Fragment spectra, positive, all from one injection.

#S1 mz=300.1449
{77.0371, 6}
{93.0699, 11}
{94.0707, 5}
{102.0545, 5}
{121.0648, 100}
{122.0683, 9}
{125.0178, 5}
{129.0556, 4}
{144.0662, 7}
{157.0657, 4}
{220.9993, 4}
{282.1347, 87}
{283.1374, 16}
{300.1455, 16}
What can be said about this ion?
Main product ions: 282.1347 C14H20NO5+, 144.0662 C6H10NO3+, 121.0648 C8H9O+, 93.0699 C7H9+. Ion C14H22NO6+, likely [M+H]+ of C14H21NO6; structure open. RT = 0.6 min.
Candidates for C14H21NO6 [M+H]+, with the chance of each: Oc1ccc(CCNCC2(O)OCC(O)C(O)C2O)cc1 (in silico) (0.06); OCC1OC(O)(CNCCc2ccc(O)cc2)C(O)C1O (in silico) (0.05); none of these (0.89)

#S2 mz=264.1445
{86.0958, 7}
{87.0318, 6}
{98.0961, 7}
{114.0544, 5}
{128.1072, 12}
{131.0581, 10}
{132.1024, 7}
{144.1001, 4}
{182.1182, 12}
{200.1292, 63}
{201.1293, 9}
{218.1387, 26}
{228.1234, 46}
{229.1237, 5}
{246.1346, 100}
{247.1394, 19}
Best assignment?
Ion C11H22NO6+, likely [M+H]+ of C11H21NO6; structure open. RT = 0.6 min.
Candidates for C11H21NO6 [M+H]+, with the chance of each: CC(C)CC(NCC(=O)C(O)C(O)CO)C(=O)O (0.19); CC(C)CC(NCC1(O)OCC(O)C1O)C(=O)O (in silico) (0.06); none of these (0.75)

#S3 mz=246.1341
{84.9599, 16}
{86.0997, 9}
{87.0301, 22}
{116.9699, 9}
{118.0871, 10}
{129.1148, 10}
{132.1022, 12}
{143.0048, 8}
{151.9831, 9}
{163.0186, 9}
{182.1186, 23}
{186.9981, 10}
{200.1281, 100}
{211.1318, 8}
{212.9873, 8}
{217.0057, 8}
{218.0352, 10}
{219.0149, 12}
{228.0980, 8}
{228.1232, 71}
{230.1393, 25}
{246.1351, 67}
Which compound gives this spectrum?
Ion formula C11H20NO5+; adduct and structure open. RT = 0.7 min

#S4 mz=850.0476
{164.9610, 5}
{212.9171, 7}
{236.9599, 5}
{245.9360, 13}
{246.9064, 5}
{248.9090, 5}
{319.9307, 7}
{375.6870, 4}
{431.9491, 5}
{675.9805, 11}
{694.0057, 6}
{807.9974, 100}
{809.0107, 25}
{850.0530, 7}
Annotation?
Unassigned. RT = 0.8 min

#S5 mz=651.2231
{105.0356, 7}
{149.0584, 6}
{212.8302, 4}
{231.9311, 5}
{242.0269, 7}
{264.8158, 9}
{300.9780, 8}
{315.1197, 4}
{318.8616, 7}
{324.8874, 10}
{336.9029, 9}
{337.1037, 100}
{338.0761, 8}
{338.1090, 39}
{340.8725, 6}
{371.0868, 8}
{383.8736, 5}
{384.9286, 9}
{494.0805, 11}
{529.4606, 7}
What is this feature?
No confident match or formula. RT = 1.0 min

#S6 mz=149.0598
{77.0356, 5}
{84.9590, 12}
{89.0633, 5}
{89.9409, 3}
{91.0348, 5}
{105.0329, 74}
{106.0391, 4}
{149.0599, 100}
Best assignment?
Ion C9H9O2+, likely [M+H]+ of C9H8O2; structure open. RT = 1.1 min.
Candidates for C9H8O2 [M+H]+, with the chance of each: Cinnamic acid, O=C(O)C=Cc1ccccc1 (0.18); Vinyl benzoate, C=COC(=O)c1ccccc1 (0.13); none of these (0.69)

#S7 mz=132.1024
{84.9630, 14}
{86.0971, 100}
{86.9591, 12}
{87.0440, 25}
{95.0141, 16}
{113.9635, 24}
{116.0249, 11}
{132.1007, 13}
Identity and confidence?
Ion C6H14NO2+, likely [M+H]+ of C6H13NO2; structure open. RT = 1.4 min.
Candidates for C6H13NO2 [M+H]+, with the chance of each: Leucine, CC(C)CC(N)C(=O)O (0.21); Isoleucine, CCC(C)C(N)C(=O)O (0.05); none of these (0.74)

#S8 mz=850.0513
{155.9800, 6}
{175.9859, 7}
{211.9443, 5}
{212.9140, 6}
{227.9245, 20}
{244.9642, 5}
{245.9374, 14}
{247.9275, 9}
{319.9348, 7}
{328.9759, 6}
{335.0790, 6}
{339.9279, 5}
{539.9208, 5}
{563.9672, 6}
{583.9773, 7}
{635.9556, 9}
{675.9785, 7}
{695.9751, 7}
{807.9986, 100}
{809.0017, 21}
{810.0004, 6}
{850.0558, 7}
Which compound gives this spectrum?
Unassigned. RT = 1.9 min

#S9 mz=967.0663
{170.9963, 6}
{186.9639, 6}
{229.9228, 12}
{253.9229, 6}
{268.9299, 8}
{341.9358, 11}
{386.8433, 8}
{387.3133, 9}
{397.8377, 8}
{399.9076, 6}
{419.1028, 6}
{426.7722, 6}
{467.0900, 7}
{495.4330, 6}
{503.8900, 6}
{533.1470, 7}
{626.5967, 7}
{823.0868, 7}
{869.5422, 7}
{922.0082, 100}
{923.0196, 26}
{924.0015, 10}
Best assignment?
Unassigned. RT = 2.3 min

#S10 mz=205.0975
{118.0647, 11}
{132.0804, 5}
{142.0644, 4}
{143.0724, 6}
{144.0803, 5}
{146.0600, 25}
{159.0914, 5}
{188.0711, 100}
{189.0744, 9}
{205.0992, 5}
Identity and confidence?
Assigned ions: 188.0711 C11H10NO2+, 159.0914 C10H11N2+, 146.0600 C9H8NO+, 118.0647 C8H8N+. [M+H]+ of Tryptophan (C11H12N2O2); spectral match. NC(Cc1c[nH]c2ccccc12)C(=O)O Alternative with the same formula: O=C(O)CNCc1c[nH]c2ccccc12. RT = 2.5 min

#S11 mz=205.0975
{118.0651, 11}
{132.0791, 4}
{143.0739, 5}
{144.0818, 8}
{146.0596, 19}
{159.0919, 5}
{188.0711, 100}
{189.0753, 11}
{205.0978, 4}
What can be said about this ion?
Putatively Tryptophan (C11H12N2O2, [M+H]+): NC(Cc1c[nH]c2ccccc12)C(=O)O The isomer O=C(O)CNCc1c[nH]c2ccccc12 fits about as well. RT = 2.5 min

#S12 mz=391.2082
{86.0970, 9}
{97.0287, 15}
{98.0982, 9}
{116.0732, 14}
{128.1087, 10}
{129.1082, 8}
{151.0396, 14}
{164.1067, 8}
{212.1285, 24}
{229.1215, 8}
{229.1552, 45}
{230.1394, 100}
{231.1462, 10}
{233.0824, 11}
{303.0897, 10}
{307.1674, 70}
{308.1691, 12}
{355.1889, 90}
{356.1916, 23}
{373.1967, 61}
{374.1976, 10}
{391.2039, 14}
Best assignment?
Peaks explained: 373.1967 C17H29N2O7+, 230.1394 C11H20NO4+, 229.1552 C11H21N2O3+, 212.1285 C11H18NO3+. Ion C17H31N2O8+, likely [M+H]+ of C17H30N2O8; structure open. Class: Carboxylic acids and derivatives. RT = 2.6 min

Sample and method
Source: Homo sapiens
Instrument: maXis
Preparation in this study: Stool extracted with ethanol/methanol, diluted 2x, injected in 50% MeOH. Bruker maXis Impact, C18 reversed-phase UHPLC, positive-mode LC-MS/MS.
Treatment: antibiotic use within <6 months
Extract: 90% EtOH
Material: stool
Clinical group: born by C-section
Data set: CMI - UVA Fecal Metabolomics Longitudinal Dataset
